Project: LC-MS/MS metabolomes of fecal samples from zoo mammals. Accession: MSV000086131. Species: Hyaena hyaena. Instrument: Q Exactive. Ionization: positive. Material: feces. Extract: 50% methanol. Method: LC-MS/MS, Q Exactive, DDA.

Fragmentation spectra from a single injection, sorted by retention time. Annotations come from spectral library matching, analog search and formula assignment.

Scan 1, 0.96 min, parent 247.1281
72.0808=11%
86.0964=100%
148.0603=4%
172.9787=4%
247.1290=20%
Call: Likely formula C10H18N2O5 ([M+H]+, ion C10H19N2O5+). Likely class: Carboxylic acids and derivatives. Confidence 0.96.
Candidates for C10H18N2O5 [M+H]+, with the chance of each: 0.14 Ile-Asp, CCC(C)C(N)C(=O)NC(CC(=O)O)C(=O)O | 0.12 Leu-Asp, CC(C)CC(N)C(=O)NC(CC(=O)O)C(=O)O | 0.03 Asp-Ile, CCC(C)C(NC(=O)C(N)CC(=O)O)C(=O)O | 0.71 not listed
Peak formulas, by exact mass: 72.0808 = C4H10N+ | 86.0964 = C5H12N+ | 148.0603 = C5H10NO4+ | 247.1290 = precursor

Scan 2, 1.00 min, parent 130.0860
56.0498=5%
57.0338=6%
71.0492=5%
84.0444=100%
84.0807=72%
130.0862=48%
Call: Ion formula C6H12NO2+; adduct and structure open. Likely class: Carboxylic acids and derivatives. Confidence 1.00.
Peak formulas, by exact mass: 56.0498 = C3H6N+ | 57.0338 = C3H5O+ | 71.0492 = C4H7O+ | 84.0444 = C4H6NO+ | 84.0807 = C5H10N+ | 130.0862 = precursor

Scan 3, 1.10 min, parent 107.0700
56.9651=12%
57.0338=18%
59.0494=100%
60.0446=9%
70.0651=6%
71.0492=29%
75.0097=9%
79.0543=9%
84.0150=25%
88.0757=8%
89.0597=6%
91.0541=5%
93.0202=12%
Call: Likely formula C4H10O3 ([M+H]+, ion C4H11O3+). Likely class: Organooxygen compounds. Confidence 1.00.
Candidates for C4H10O3 [M+H]+, with the chance of each: 0.44 1-Deoxy-threitol, CC(O)C(O)CO | 0.07 1,2,4-Butanetriol, OCCC(O)CO | 0.03 2-(hydroxymethyl)propane-1,3-diol, OCC(CO)CO | 0.46 not listed
Peak formulas, by exact mass: 57.0338 = C3H5O+ | 59.0494 = C3H7O+ | 71.0492 = C4H7O+ | 89.0597 = C4H9O2+

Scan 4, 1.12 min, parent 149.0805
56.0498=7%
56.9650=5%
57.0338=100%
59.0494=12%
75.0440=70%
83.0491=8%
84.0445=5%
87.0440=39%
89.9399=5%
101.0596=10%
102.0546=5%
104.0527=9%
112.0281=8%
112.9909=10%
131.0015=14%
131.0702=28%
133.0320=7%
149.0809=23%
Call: Ion formula C6H13O4+; adduct and structure open. Confidence 1.00.
Peak formulas, by exact mass: 57.0338 = C3H5O+ | 59.0494 = C3H7O+ | 75.0440 = C3H7O2+ | 83.0491 = C5H7O+ | 87.0440 = C4H7O2+ | 101.0596 = C5H9O2+ | 131.0702 = C6H11O3+ | 149.0809 = precursor

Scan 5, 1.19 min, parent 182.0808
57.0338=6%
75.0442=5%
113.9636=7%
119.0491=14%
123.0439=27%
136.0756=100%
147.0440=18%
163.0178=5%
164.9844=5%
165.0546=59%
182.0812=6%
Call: Tyrosine, C9H11NO3, [M+H]+, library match (level 2). SMILES NC(Cc1ccc(O)cc1)C(=O)O A positional isomer or stereoisomer could give the same spectrum. Compound class: Organic acids and derivatives > Carboxylic acids and derivatives.
Peak formulas, by exact mass: 119.0491 = C8H7O+ | 123.0439 = C7H7O2+ | 136.0756 = C8H10NO+ | 147.0440 = C9H7O2+ | 165.0546 = C9H9O3+ | 182.0812 = precursor

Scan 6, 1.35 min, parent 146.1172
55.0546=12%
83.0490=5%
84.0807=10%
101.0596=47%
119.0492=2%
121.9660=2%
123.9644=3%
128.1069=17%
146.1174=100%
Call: Ion formula C7H16NO2+; adduct and structure open. Confidence 1.00.
Peak formulas, by exact mass: 55.0546 = C4H7+ | 83.0490 = C5H7O+ | 84.0807 = C5H10N+ | 101.0596 = C5H9O2+ | 128.1069 = C7H14NO+ | 146.1174 = precursor

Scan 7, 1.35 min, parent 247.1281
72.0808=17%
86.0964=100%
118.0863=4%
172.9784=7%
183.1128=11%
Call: Likely formula C10H18N2O5 ([M+H]+, ion C10H19N2O5+). Likely class: Carboxylic acids and derivatives. Confidence 0.97.
Candidates for C10H18N2O5 [M+H]+, with the chance of each: 0.14 Ile-Asp, CCC(C)C(N)C(=O)NC(CC(=O)O)C(=O)O | 0.12 Leu-Asp, CC(C)CC(N)C(=O)NC(CC(=O)O)C(=O)O | 0.03 Asp-Ile, CCC(C)C(NC(=O)C(N)CC(=O)O)C(=O)O | 0.71 not listed
Peak formulas, by exact mass: 72.0808 = C4H10N+ | 86.0964 = C5H12N+ | 118.0863 = C5H12NO2+ | 183.1128 = C9H15N2O2+

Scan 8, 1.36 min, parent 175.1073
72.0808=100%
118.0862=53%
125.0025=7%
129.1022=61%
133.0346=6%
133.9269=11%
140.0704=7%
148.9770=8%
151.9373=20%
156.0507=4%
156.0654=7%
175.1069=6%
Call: Formula C7H14N2O3, ion [M+H]+. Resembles Gly-Val (CC(C)C(N=C(O)CN)C(=O)O) but not peak for peak; possibly an isomer. Alternative with the same formula: CC(CC(N)=O)NC(C)C(=O)O. Belongs to Organic acids and derivatives > Carboxylic acids and derivatives.
Peak formulas, by exact mass: 72.0808 = C4H10N+ | 118.0862 = C5H12NO2+ | 129.1022 = C6H13N2O+ | 175.1069 = precursor

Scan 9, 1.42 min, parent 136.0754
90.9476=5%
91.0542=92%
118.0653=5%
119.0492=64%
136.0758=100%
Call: Ion formula C8H10NO+; adduct and structure open. Possibly formed in the source. Confidence 1.00.
Peak formulas, by exact mass: 91.0542 = C7H7+ | 118.0653 = C8H8N+ | 119.0492 = C8H7O+ | 136.0758 = precursor

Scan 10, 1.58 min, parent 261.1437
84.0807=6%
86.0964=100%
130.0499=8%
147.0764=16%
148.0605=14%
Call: [M+H]+ of C11H20N2O5. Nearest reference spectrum Leu-Glu, CC(C)CC(N)C(=O)NC(CCC(=O)O)C(=O)O; the fit is partial, so an isomer is as likely. (Carboxylic acids and derivatives).
Peak formulas, by exact mass: 84.0807 = C5H10N+ | 86.0964 = C5H12N+ | 130.0499 = C5H8NO3+ | 147.0764 = C5H11N2O3+ | 148.0605 = C5H10NO4+

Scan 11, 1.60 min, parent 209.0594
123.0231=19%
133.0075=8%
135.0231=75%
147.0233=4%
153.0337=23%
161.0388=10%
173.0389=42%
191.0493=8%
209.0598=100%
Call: Precursor ion composition C14H9O2+; no structure assigned.

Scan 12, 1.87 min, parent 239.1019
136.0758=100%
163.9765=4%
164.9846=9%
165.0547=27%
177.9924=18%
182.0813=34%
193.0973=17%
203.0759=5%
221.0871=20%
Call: Formula C11H14N2O4, ion [M+H]+. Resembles Gly-Tyr (NCC(O)=NC(Cc1ccc(O)cc1)C(=O)O) but not peak for peak; possibly an isomer. Compound class: Carboxylic acids and derivatives.
Peak formulas, by exact mass: 136.0758 = C8H10NO+ | 165.0547 = C9H9O3+ | 182.0813 = C9H12NO3+ | 193.0973 = C10H13N2O2+

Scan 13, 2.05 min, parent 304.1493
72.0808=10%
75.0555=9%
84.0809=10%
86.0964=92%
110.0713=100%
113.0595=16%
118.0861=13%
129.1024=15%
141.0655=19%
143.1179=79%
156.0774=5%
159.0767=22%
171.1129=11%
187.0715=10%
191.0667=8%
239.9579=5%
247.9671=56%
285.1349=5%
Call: Likely formula C12H21N3O6 ([M+H]+, ion C12H22N3O6+). Confidence 0.95.
Peak formulas, by exact mass: 72.0808 = C4H10N+ | 75.0555 = C2H7N2O+ | 84.0809 = C5H10N+ | 86.0964 = C5H12N+ | 110.0713 = C5H8N3+ | 113.0595 = C6H9O2+ | 118.0861 = C5H12NO2+ | 129.1024 = C6H13N2O+ | 141.0655 = C6H9N2O2+ | 143.1179 = C7H15N2O+ | 156.0774 = C6H10N3O2+ | 159.0767 = C6H11N2O3+ | 171.1129 = C8H15N2O2+ | 187.0715 = C7H11N2O4+ | 191.0667 = C6H11N2O5+

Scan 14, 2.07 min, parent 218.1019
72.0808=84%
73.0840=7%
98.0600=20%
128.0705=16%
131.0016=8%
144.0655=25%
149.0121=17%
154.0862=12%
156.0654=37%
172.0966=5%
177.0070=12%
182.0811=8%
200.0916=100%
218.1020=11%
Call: Likely formula C9H15NO5 ([M+H]+, ion C9H16NO5+). Confidence 0.87.
Peak formulas, by exact mass: 72.0808 = C4H10N+ | 98.0600 = C5H8NO+ | 128.0705 = C6H10NO2+ | 144.0655 = C6H10NO3+ | 154.0862 = C8H12NO2+ | 156.0654 = C7H10NO3+ | 172.0966 = C8H14NO3+ | 182.0811 = C9H12NO3+ | 200.0916 = C9H14NO4+ | 218.1020 = precursor

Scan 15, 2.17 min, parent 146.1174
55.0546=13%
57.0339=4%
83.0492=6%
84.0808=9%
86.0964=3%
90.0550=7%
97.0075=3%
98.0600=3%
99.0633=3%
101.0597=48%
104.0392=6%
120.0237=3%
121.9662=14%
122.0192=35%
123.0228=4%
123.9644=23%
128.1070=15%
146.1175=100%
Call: Ion formula C7H16NO2+; adduct and structure open. Confidence 0.99.
Peak formulas, by exact mass: 55.0546 = C4H7+ | 57.0339 = C3H5O+ | 83.0492 = C5H7O+ | 84.0808 = C5H10N+ | 86.0964 = C5H12N+ | 90.0550 = C3H8NO2+ | 98.0600 = C5H8NO+ | 101.0597 = C5H9O2+ | 128.1070 = C7H14NO+ | 146.1175 = precursor

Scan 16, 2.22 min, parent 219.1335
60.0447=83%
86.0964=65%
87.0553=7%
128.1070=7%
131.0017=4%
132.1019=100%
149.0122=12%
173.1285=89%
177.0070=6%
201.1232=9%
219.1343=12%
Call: Putatively Serylleucine (C9H18N2O4, [M+H]+): CC(C)CC(NC(=O)C(N)CO)C(=O)O Isomers are not excluded. Compound class: Organic acids and derivatives > Carboxylic acids and derivatives.
Peak formulas, by exact mass: 60.0447 = C2H6NO+ | 86.0964 = C5H12N+ | 87.0553 = C3H7N2O+ | 128.1070 = C7H14NO+ | 132.1019 = C6H14NO2+ | 173.1285 = C8H17N2O2+ | 201.1232 = C9H17N2O3+ | 219.1343 = precursor

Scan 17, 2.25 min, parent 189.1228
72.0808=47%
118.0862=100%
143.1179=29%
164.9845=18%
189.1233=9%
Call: Likely formula C8H16N2O3 ([M+H]+, ion C8H17N2O3+). Likely class: Carboxylic acids and derivatives. Confidence 0.96.
Peak formulas, by exact mass: 72.0808 = C4H10N+ | 118.0862 = C5H12NO2+ | 143.1179 = C7H15N2O+ | 189.1233 = precursor

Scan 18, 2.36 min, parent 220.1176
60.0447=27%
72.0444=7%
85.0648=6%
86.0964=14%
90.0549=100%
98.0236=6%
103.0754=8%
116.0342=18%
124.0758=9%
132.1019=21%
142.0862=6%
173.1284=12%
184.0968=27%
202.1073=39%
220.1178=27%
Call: Putatively pantothenic acid (C9H17NO5, [M+H]+): CC(C)(CO)C(O)C(=O)NCCC(=O)O. Class: Organic oxygen compounds / Organooxygen compounds.
Peak formulas, by exact mass: 72.0444 = C3H6NO+ | 85.0648 = C5H9O+ | 86.0964 = C5H12N+ | 90.0549 = C3H8NO2+ | 98.0236 = C4H4NO2+ | 103.0754 = C5H11O2+ (*C(O)C(C)(C)CO) | 116.0342 = C4H6NO3+ (*C(=O)NCCC(=O)O) | 124.0758 = C7H10NO+ | 142.0862 = C7H12NO2+ | 184.0968 = C9H14NO3+ | 202.1073 = C9H16NO4+ | 220.1178 = precursor

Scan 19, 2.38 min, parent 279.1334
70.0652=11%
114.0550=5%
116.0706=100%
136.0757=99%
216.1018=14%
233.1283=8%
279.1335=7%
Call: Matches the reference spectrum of tyrosyl-proline. Formula C14H18N2O4, ion [M+H]+, structure NC(Cc1ccc(O)cc1)C(=O)N1CCCC1C(=O)O. Belongs to Carboxylic acids and derivatives.
Peak formulas, by exact mass: 70.0652 = C4H8N+ pyrrolinium (proline/pyrrolidine immonium) | 114.0550 = C5H8NO2+ (*N1CCCC1C(=O)O) | 116.0706 = C5H10NO2+ (*N1CCCC1C(=O)O) | 136.0757 = C8H10NO+ tyrosine immonium | 279.1335 = precursor

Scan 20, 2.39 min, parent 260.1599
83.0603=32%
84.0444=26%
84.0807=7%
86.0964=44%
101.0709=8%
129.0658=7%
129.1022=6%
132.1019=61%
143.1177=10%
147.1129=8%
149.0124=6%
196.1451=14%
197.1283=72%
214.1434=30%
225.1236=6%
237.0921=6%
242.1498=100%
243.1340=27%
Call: Likely formula C11H21N3O4 ([M+H]+, ion C11H22N3O4+). Likely class: Carboxylic acids and derivatives. Confidence 0.97.
Candidates for C11H21N3O4 [M+H]+, with the chance of each: 0.10 Gln-Ile, CCC(C)C(NC(=O)C(N)CCC(N)=O)C(=O)O | 0.06 Gln-Leu, CC(C)CC(NC(=O)C(N)CCC(N)=O)C(=O)O | 0.84 not listed
Peak formulas, by exact mass: 83.0603 = C4H7N2+ | 84.0444 = C4H6NO+ | 84.0807 = C5H10N+ | 86.0964 = C5H12N+ | 101.0709 = C4H9N2O+ | 129.0658 = C5H9N2O2+ | 129.1022 = C6H13N2O+ | 132.1019 = C6H14NO2+ | 143.1177 = C7H15N2O+ | 147.1129 = C6H15N2O2+ | 196.1451 = C10H18N3O+ | 197.1283 = C10H17N2O2+ | 225.1236 = C11H17N2O3+ | 242.1498 = C11H20N3O3+ | 243.1340 = C11H19N2O4+

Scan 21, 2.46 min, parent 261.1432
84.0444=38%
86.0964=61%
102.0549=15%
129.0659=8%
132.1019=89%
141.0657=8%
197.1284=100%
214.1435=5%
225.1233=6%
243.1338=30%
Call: Likely formula C11H20N2O5 ([M+H]+, ion C11H21N2O5+). Likely class: Carboxylic acids and derivatives. Confidence 0.98.
Candidates for C11H20N2O5 [M+H]+, with the chance of each: 0.50 Glu-Leu, CC(C)CC(NC(=O)C(N)CCC(=O)O)C(=O)O | 0.04 glutamylisoleucine, CCC(C)C(NC(=O)C(N)CCC(=O)O)C(=O)O | 0.46 not listed
Peak formulas, by exact mass: 84.0444 = C4H6NO+ | 86.0964 = C5H12N+ | 102.0549 = C4H8NO2+ | 129.0659 = C5H9N2O2+ | 132.1019 = C6H14NO2+ | 141.0657 = C6H9N2O2+ | 197.1284 = C10H17N2O2+ | 225.1233 = C11H17N2O3+ | 243.1338 = C11H19N2O4+

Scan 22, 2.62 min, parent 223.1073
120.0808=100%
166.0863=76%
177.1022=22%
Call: Putatively Glycyl-L-phenylalanine (C11H14N2O3, [M+H]+): c1cccc(CC(NC(=O)CN)C(=O)O)c1. Class: Carboxylic acids and derivatives.
Peak formulas, by exact mass: 120.0808 = C8H10N+ phenylalanine immonium | 166.0863 = C9H12NO2+ (*NC(Cc1ccccc1)C(=O)O) | 177.1022 = C10H13N2O+

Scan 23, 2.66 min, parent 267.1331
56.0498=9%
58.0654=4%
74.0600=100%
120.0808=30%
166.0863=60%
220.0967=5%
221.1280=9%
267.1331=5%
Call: C13H18N2O4, seen as [M+H]+. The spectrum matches H-Thr-Phe-OH, CC(O)C(N)C(=O)NC(Cc1ccccc1)C(=O)O (MSI level 2). Class: Carboxylic acids and derivatives.
Peak formulas, by exact mass: 56.0498 = C3H6N+ | 58.0654 = C3H8N+ | 74.0600 = C3H8NO+ | 120.0808 = C8H10N+ phenylalanine immonium | 166.0863 = C9H12NO2+ (*NC(Cc1ccccc1)C(=O)O) | 221.1280 = C12H17N2O2+ | 267.1331 = precursor

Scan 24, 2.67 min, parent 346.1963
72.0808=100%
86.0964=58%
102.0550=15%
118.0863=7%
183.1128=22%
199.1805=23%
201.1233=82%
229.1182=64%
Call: Likely formula C15H27N3O6 ([M+H]+, ion C15H28N3O6+). Confidence 0.97.
Peak formulas, by exact mass: 72.0808 = C4H10N+ | 86.0964 = C5H12N+ | 102.0550 = C4H8NO2+ | 118.0863 = C5H12NO2+ | 183.1128 = C9H15N2O2+ | 199.1805 = C11H23N2O+ | 201.1233 = C9H17N2O3+ | 229.1182 = C10H17N2O4+

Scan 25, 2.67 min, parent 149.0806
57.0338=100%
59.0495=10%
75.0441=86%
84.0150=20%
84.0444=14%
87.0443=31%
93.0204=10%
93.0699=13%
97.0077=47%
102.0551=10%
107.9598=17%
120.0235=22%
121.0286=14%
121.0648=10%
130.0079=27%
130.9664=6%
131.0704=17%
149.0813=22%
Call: Ion formula C6H13O4+; adduct and structure open. Confidence 0.99.
Peak formulas, by exact mass: 57.0338 = C3H5O+ | 59.0495 = C3H7O+ | 75.0441 = C3H7O2+ | 87.0443 = C4H7O2+ | 131.0704 = C6H11O3+ | 149.0813 = precursor

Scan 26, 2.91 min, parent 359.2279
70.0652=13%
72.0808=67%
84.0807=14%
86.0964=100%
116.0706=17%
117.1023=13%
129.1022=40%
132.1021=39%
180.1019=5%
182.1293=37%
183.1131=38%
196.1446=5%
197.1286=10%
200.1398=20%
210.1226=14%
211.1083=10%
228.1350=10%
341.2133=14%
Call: Likely formula C16H30N4O5 ([M+H]+, ion C16H31N4O5+). Confidence 0.96.
Peak formulas, by exact mass: 70.0652 = C4H8N+ | 72.0808 = C4H10N+ | 84.0807 = C5H10N+ | 86.0964 = C5H12N+ | 116.0706 = C5H10NO2+ | 117.1023 = C5H13N2O+ | 129.1022 = C6H13N2O+ | 132.1021 = C6H14NO2+ | 180.1019 = C10H14NO2+ | 182.1293 = C9H16N3O+ | 183.1131 = C9H15N2O2+ | 196.1446 = C10H18N3O+ | 197.1286 = C10H17N2O2+ | 200.1398 = C9H18N3O2+ | 211.1083 = C10H15N2O3+ | 228.1350 = C10H18N3O3+

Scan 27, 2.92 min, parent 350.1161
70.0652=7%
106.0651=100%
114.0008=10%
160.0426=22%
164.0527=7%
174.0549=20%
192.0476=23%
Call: C16H19N3O4S, seen as [M+H]+. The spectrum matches Ampicillin, CC1(C)SC2C(N=C(O)C(N)c3ccccc3)C(=O)N2C1C(=O)O (MSI level 2). Isomers are not excluded. Belongs to Organoheterocyclic compounds / Lactams.
Peak formulas, by exact mass: 70.0652 = C4H8N+ | 106.0651 = C7H8N+ (*C(N)c1ccccc1) | 114.0008 = C4H4NOS+ | 160.0426 = C6H10NO2S+ | 164.0527 = C9H10NS+ | 174.0549 = C10H8NO2+ | 192.0476 = C10H10NOS+

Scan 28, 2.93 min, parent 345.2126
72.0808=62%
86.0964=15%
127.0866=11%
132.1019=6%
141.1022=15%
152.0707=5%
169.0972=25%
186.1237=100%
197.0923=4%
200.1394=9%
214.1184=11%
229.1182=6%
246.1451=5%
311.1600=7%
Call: Likely formula C15H28N4O5 ([M+H]+, ion C15H29N4O5+). Confidence 0.97.
Candidates for C15H28N4O5 [M+H]+, with the chance of each: 0.11 Asn-Val-Ile, CCC(C)C(NC(=O)C(NC(=O)C(N)CC(N)=O)C(C)C)C(=O)O | 0.05 Asn-Val-Leu, CC(C)CC(NC(=O)C(NC(=O)C(N)CC(N)=O)C(C)C)C(=O)O | 0.84 not listed
Peak formulas, by exact mass: 72.0808 = C4H10N+ | 86.0964 = C5H12N+ | 127.0866 = C6H11N2O+ | 132.1019 = C6H14NO2+ | 141.1022 = C7H13N2O+ | 152.0707 = C8H10NO2+ | 169.0972 = C8H13N2O2+ | 186.1237 = C8H16N3O2+ | 197.0923 = C9H13N2O3+ | 200.1394 = C9H18N3O2+ | 214.1184 = C9H16N3O3+ | 229.1182 = C10H17N2O4+ | 246.1451 = C10H20N3O4+

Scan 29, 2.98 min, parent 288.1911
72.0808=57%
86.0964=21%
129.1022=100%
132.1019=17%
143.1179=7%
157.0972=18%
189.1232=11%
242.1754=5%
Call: Likely formula C13H25N3O4 ([M+H]+, ion C13H26N3O4+). Likely class: Carboxylic acids and derivatives. Confidence 0.99.
Candidates for C13H25N3O4 [M+H]+, with the chance of each: 0.32 Gly-Val-Leu, CC(C)CC(NC(=O)C(NC(=O)CN)C(C)C)C(=O)O | 0.07 Gly-Val-Ile, CCC(C)C(NC(=O)C(NC(=O)CN)C(C)C)C(=O)O | 0.61 not listed
Peak formulas, by exact mass: 72.0808 = C4H10N+ | 86.0964 = C5H12N+ | 129.1022 = C6H13N2O+ | 132.1019 = C6H14NO2+ | 143.1179 = C7H15N2O+ | 157.0972 = C7H13N2O2+ | 189.1232 = C8H17N2O3+
